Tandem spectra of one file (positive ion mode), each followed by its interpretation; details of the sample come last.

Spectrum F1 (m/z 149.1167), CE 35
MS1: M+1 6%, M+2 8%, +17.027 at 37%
59.0474 39
59.0497 237 = C3H7O+ (C4H10O2 lost)
64.0415 42
73.0653 999 = C4H9O+ (C3H8O2 lost)
91.0752 35
Result: C7H17O3+; most likely C7H16O3 as [M+H]+. No structure assigned. Likely class: Organooxygen compounds. Elutes at 1217 s.
Candidates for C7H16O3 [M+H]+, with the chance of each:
- 1-(1-methoxypropan-2-yloxy)propan-2-ol, COCC(C)OCC(C)O 20%
- 2-(2-methoxypropoxy)propan-1-ol, COC(C)COC(C)CO 3%
- something else 77%

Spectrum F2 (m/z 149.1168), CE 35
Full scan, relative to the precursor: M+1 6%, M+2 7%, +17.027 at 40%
59.0498 167 = C3H7O+ (C4H10O2 lost)
66.0871 36
73.0653 999 = C4H9O+ (C3H8O2 lost)
90.9749 31
119.9211 33
Result: Ion formula C7H17O3+; adduct and structure open. Elutes at 1193 s.
Candidates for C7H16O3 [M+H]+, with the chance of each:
- 1-(1-methoxypropan-2-yloxy)propan-2-ol, COCC(C)OCC(C)O 16%
- 2-(1-methoxypropoxy)propan-2-ol, CCC(OC)OC(C)(C)O 4%
- CC(CO)OCC(C)(C)O (in silico) 3%
- something else 77%

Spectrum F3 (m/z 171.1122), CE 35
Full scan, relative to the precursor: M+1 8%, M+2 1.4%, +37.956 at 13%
72.0449 79 = C3H6NO+ (C5H9NO lost)
83.0860 26 = C6H11+ (C2H4N2O2 lost)
89.0711 126 = C3H9N2O+ (C5H6O lost)
114.0912 20 = C6H12NO+ (C2H3NO lost)
125.1071 335 = C7H13N2+ (CH2O2 lost)
126.0909 21 = C7H12NO+ (CH3NO lost)
154.0856 38 = C8H12NO2+ (NH3 lost)
171.1123 999 = C8H15N2O2+ (precursor)
Result: Ion formula C8H15N2O2+; adduct and structure open. Elutes at 1186 s.
Candidates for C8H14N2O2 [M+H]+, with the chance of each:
- 1,5-diazecane-2,6-dione, O=C1CCCCNC(=O)CCN1 10%
- something else 90%

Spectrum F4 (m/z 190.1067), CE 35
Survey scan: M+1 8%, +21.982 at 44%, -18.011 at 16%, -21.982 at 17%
51.9862 49
59.0176 50
74.9051 46
88.0580 43
98.0604 293 = C5H8NO+ (C3H8O3 lost)
116.0706 999 = C5H10NO2+ (C3H6O2 lost)
149.0237 72
162.0556 49
190.1074 231 = C8H16NO4+ (precursor)
Result: Ion formula C8H16NO4+; adduct and structure open. Elutes at 1200 s.

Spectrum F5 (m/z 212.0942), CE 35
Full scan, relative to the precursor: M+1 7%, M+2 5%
58.0659 5 = C3H8N+
72.0812 20 = C4H10N+
90.0916 66 = C4H12NO+
123.0109 50 = C3H7O3S+ (C4H11NO lost)
168.0683 30 = C5H14NO3S+ (C2H4O lost)
212.0944 999 = C7H18NO4S+ (precursor)
Result: Ion formula C7H18NO4S+; adduct and structure open. Elutes at 1217 s.

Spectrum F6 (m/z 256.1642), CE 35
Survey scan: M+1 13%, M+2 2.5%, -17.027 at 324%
70.9600 38
89.0604 70
140.9753 36
193.1331 999 = C11H17N2O+ (CH5NO2 lost)
212.1284 75 = C11H18NO3+ (CH4N2 lost)
217.7798 39
221.1294 75 = C12H17N2O2+ (H2O + NH3 lost)
239.1384 706 = C12H19N2O3+ (NH3 lost)
Result: C12H22N3O3+; most likely C12H18N2O3 as [M+NH4]+. No structure assigned. Elutes at 1182 s.

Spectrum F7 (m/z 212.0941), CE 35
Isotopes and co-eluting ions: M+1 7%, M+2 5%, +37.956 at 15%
58.0659 6 = C3H8N+
72.0813 20 = C4H10N+
90.0916 69 = C4H12NO+
123.0109 52 = C3H7O3S+ (C4H11NO lost)
168.0684 32 = C5H14NO3S+ (C2H4O lost)
212.0945 999 = C7H18NO4S+ (precursor)
Result: Ion formula C7H18NO4S+; adduct and structure open. Likely class: Organic sulfonic acids and derivatives. Elutes at 1185 s.

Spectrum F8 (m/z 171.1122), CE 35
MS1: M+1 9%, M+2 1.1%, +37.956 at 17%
72.0449 65 = C3H6NO+ (C5H9NO lost)
83.0859 21 = C6H11+ (C2H4N2O2 lost)
89.0712 124 = C3H9N2O+ (C5H6O lost)
108.0809 15 = C7H10N+ (CH5NO2 lost)
114.0914 36 = C6H12NO+ (C2H3NO lost)
125.1071 341 = C7H13N2+ (CH2O2 lost)
126.0909 21 = C7H12NO+ (CH3NO lost)
142.0858 26 = C7H12NO2+ (CH3N lost)
154.0858 39 = C8H12NO2+ (NH3 lost)
171.1123 999 = C8H15N2O2+ (precursor)
Result: Ion formula C8H15N2O2+; adduct and structure open. Elutes at 1210 s.
Candidates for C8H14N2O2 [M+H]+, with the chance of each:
- 1,5-diazecane-2,6-dione, O=C1CCCCNC(=O)CCN1 10%
- something else 90%

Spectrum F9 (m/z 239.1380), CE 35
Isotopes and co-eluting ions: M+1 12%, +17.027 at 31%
56.0502 51 = C3H6N+
148.1119 52 = C10H14N+ (C2H5NO3 lost)
165.1385 145 = C10H17N2+ (C2H2O3 lost)
166.1223 69 = C10H16NO+ (C2H3NO2 lost)
176.1066 104 = C11H14NO+ (CH5NO2 lost)
193.1331 999 = C11H17N2O+ (CH2O2 lost)
194.1179 46 = C11H16NO2+ (CH3NO lost)
212.1276 241 = C11H18NO3+ (HCN lost)
221.1281 140 = C12H17N2O2+ (H2O lost)
239.1384 374 = C12H19N2O3+ (precursor)
Result: Ion formula C12H19N2O3+; adduct and structure open. Likely class: Carboxylic acids and derivatives. Elutes at 1221 s.
Candidates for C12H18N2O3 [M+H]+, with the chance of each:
- O=C(O)C1C2CNCC(C2)C2CCCC(=O)N21 4%
- 2-amino-6-(2-formyl-5-methylpyrrol-1-yl)hexanoic acid, Cc1ccc(C=O)n1CCCCC(N)C(=O)O (in silico) 4%
- O=C(O)C1CC2(CN1)CC1(CCCC1)NC2=O 3%
- something else 89%

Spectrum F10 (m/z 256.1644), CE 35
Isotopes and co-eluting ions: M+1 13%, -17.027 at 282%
89.0601 48
115.1007 31
135.9028 33
165.1382 63 = C10H17N2+ (C2H5NO3 lost)
166.9748 43
193.1332 999 = C11H17N2O+ (CH5NO2 lost)
212.0332 70
212.1284 93 = C11H18NO3+ (CH4N2 lost)
221.1285 87 = C12H17N2O2+ (H2O + NH3 lost)
239.1384 832 = C12H19N2O3+ (NH3 lost)
Result: C12H22N3O3+; most likely C12H18N2O3 as [M+NH4]+. No structure assigned. Elutes at 1207 s.

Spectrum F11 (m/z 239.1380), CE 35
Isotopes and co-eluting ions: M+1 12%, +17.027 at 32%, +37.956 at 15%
148.1120 59 = C10H14N+ (C2H5NO3 lost)
164.1068 52 = C10H14NO+ (C2H5NO2 lost)
165.1383 120 = C10H17N2+ (C2H2O3 lost)
166.1230 66 = C10H16NO+ (C2H3NO2 lost)
176.1069 103 = C11H14NO+ (CH5NO2 lost)
193.1331 999 = C11H17N2O+ (CH2O2 lost)
212.1279 183 = C11H18NO3+ (HCN lost)
212.9110 102
221.1274 101 = C12H17N2O2+ (H2O lost)
239.1385 304 = C12H19N2O3+ (precursor)
Result: Ion formula C12H19N2O3+; adduct and structure open. Likely class: Carboxylic acids and derivatives. Elutes at 1196 s.
Candidates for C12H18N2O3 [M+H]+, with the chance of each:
- O=C(O)C1C2CNCC(C2)C2CCCC(=O)N21 4%
- 2-amino-6-(2-formyl-5-methylpyrrol-1-yl)hexanoic acid, Cc1ccc(C=O)n1CCCCC(N)C(=O)O (in silico) 4%
- O=C(O)C1CC2(CN1)CC1(CCCC1)NC2=O 3%
- something else 89%

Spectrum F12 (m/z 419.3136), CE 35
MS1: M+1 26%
51.0252 59
57.0708 270 = C4H9+
71.0860 653 = C5H11+
85.1015 352 = C6H13+
118.9097 69
149.0230 999 = C8H5O3+
167.0337 75 = C8H7O4+
Result: Formula only (level 4): ion C26H43O4+; adduct uncertain. Elutes at 1207 s.

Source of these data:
Sample origin: Mus musculus
MS platform: Thermo Q Exactive Orbitrap
Study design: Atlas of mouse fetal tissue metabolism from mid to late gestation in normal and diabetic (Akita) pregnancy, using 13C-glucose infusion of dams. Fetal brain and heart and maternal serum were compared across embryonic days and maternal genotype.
This injection: material: fetal brain; genotype: wild type dam; treatment: 13C-glucose infusion of dam for 3 hours; time: embryonic day 15; health: normal pregnancy (euglycemic)
Dataset: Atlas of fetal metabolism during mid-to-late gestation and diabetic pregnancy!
